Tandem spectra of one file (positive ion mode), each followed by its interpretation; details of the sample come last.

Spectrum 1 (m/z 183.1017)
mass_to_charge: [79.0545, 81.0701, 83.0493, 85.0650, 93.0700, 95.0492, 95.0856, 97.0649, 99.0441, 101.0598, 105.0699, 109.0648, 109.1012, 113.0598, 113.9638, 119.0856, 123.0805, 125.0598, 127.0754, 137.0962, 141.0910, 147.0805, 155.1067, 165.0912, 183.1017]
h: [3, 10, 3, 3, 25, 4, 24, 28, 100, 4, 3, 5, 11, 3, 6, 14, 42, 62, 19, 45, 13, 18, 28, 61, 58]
ion: [null, "C6H9+", null, null, "C7H9+ (loss of C3H6O3)", "C6H7O+ (loss of C4H8O2)", "C7H11+ (loss of C3H4O3)", "C6H9O+ (loss of C4H6O2)", "C5H7O2+ (loss of C5H8O)", null, null, "C7H9O+ (loss of C3H6O2)", "C8H13+ (loss of C2H2O3)", null, null, "C9H11+ (loss of CH2O2 + H2O)", "C8H11O+ (loss of C2H4O2)", "C7H9O2+ (loss of C3H6O)", "C7H11O2+ (loss of C3H4O)", "C9H13O+ (loss of CH2O2)", "C8H13O2+ (loss of C2H2O)", "C10H11O+ (loss of 2 H2O)", "C9H15O2+ (loss of CO)", "C10H13O2+ (loss of H2O)", "C10H15O3+ precursor"]
Interpretation: Ion formula C10H15O3+; adduct and structure open. Estimated probability 1.00. Observed at 195 s.

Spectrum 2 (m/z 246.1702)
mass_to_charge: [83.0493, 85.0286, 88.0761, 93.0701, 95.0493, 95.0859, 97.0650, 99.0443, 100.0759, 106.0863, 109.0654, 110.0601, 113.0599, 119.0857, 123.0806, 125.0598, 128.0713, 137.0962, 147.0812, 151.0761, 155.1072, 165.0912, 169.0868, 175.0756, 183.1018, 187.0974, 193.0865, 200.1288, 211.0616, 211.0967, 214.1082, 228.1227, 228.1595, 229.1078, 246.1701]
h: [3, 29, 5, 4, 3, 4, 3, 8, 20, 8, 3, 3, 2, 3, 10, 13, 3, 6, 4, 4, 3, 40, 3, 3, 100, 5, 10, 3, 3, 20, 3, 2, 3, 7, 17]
ion: [null, "C4H5O2+", null, "C7H9+", null, "C7H11+", null, "C5H7O2+", null, null, null, null, null, null, "C8H11O+", "C7H9O2+", null, "C9H13O+", null, "C9H11O2+ (loss of C3H13NO2)", null, "C10H13O2+ (loss of C2H11NO2)", null, null, "C10H15O3+ (loss of C2H9NO)", "C9H15O4+ (loss of C3H9N)", null, null, null, null, null, null, null, null, "C12H24NO4+ precursor"]
Interpretation: Ion formula C12H24NO4+; adduct and structure open. Estimated probability 1.00. Observed at 195 s.

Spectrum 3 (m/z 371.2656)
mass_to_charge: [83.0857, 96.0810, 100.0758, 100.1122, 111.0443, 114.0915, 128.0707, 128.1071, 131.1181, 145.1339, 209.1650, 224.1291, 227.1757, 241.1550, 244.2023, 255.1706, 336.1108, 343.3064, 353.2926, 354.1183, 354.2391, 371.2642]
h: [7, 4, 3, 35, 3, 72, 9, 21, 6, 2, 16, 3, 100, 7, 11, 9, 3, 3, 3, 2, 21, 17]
ion: ["C6H11+", null, null, "C6H14N+", null, "C6H12NO+", "C6H10NO2+", "C7H14NO+", "C6H15N2O+", null, "C12H21N2O+", null, "C12H23N2O2+", "C12H21N2O3+", "C12H26N3O2+", "C13H23N2O3+", null, null, null, null, "C18H32N3O4+ (loss of NH3)", "C18H35N4O4+ precursor"]
Interpretation: Ion formula C18H35N4O4+; adduct and structure open. Estimated probability 0.99. Observed at 196 s.

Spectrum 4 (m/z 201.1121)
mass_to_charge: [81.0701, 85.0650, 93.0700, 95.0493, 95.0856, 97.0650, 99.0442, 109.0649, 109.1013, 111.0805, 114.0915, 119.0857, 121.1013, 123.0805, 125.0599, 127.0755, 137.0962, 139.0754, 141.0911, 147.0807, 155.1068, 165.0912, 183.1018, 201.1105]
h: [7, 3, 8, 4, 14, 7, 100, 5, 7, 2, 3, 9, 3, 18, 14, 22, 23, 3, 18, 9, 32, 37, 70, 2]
ion: ["C6H9+", null, "C7H9+", null, "C7H11+", "C6H9O+", "C5H7O2+", "C7H9O+ (loss of C3H8O3)", "C8H13+ (loss of C2H4O4)", null, null, "C9H11+ (loss of CH6O4)", null, "C8H11O+ (loss of C2H6O3)", "C7H9O2+ (loss of C3H8O2)", "C7H11O2+ (loss of C3H6O2)", "C9H13O+ (loss of CH2O2 + H2O)", null, "C8H13O2+ (loss of C2H4O2)", "C10H11O+ (loss of 3 H2O)", "C9H15O2+ (loss of CH2O2)", "C10H13O2+ (loss of 2 H2O)", "C10H15O3+ (loss of H2O)", "C10H17O4+ precursor"]
Interpretation: Likely formula C10H16O4 ([M+H]+, ion C10H17O4+). Estimated probability 0.92. Observed at 197 s.
Possible structures for C10H16O4 [M+H]+ (probability): 6,9-dioxo-decanoic acid, CC(=O)CCC(=O)CCCCC(=O)O, p=31% | none of these, p=69%

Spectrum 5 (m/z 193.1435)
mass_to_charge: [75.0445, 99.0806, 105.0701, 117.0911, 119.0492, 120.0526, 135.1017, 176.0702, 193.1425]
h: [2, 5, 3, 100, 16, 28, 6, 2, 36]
ion: [null, "C6H11O+ (loss of C3H10O3)", null, "C6H13O2+ (loss of C3H8O2)", null, null, "C6H15O3+ (loss of C3H6O)", null, "C9H21O4+ precursor"]
Interpretation: Likely formula C9H20O4 ([M+H]+, ion C9H21O4+). Likely class: Organooxygen compounds. Estimated probability 0.97. Observed at 198 s.
Possible structures for C9H20O4 [M+H]+ (probability): 3-[3-(3-hydroxypropoxy)propoxy]propan-1-ol, OCCCOCCCOCCCO, p=6% | 1-[2-(2-hydroxypropoxy)propoxy]propan-2-ol, CC(O)COCC(C)OCC(C)O, p=6% | 2-[2-(2-hydroxypropoxy)propoxy]propan-1-ol, CC(O)COC(C)COC(C)CO, p=4% | 2-[1-(2-hydroxypropoxy)propan-2-yloxy]propan-1-ol, CC(O)COCC(C)OC(C)CO, p=4% | none of these, p=80%

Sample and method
Source given for the study: environmental samples
Acquired on: Q Exactive
Setting: coral reef
Material: reef water dissolved organic matter
Title: Moorea2021 Diel PearlJam Recharge
Tags: Coral reefs, DOM
